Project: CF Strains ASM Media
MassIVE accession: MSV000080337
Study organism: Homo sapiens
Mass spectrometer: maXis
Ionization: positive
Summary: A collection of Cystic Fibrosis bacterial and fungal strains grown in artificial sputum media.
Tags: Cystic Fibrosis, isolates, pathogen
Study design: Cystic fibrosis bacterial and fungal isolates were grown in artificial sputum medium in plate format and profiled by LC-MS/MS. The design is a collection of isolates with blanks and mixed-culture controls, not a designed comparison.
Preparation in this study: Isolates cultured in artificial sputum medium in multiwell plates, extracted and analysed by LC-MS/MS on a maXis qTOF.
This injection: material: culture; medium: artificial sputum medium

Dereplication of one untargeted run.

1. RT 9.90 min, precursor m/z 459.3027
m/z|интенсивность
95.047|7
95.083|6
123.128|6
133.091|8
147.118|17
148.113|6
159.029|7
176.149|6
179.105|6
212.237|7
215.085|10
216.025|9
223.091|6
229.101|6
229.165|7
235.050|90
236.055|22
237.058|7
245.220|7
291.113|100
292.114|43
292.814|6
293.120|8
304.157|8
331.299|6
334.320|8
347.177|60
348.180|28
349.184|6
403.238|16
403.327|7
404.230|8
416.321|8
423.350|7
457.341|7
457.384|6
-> The ion is C28H44O3P+. This ion alone may not settle the call.

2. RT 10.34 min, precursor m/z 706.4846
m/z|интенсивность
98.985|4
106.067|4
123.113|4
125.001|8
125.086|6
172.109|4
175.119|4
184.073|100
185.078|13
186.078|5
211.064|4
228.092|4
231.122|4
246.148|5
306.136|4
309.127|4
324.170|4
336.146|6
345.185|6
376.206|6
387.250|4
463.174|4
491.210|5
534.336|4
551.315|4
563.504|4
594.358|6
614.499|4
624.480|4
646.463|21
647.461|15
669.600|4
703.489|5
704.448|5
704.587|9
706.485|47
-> ether phosphatidylcholine; PC O-32:7; C40H68NO7P; [M+H]+. Only the total of carbons and double bonds is known.

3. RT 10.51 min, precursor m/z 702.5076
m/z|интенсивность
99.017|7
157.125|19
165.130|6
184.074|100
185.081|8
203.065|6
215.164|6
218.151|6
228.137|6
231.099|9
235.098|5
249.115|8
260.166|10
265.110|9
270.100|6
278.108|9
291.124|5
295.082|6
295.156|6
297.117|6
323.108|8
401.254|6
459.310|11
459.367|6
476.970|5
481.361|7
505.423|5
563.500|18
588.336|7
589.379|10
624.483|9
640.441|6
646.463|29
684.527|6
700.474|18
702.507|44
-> Fragments are those of a phosphatidylcholine. Mass fits PC 30:2, C38H72NO8P, as [M+H]+.

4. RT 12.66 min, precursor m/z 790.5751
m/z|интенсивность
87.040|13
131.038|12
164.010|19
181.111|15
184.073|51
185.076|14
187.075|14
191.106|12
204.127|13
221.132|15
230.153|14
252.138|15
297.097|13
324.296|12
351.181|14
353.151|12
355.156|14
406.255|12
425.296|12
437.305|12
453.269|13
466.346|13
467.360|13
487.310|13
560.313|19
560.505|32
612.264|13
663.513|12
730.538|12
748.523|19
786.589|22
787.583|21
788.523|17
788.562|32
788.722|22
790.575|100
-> Assigned ions: 748.523 C43H75NO7P+, 560.505 C36H66NO3+, 230.153 C15H20NO+, 221.132 C17H17+, 184.073 C5H15NO4P+, 164.010 C4H7NO4P+. Lipid: PC O-38:7 (C46H80NO7P, [M+H]+).
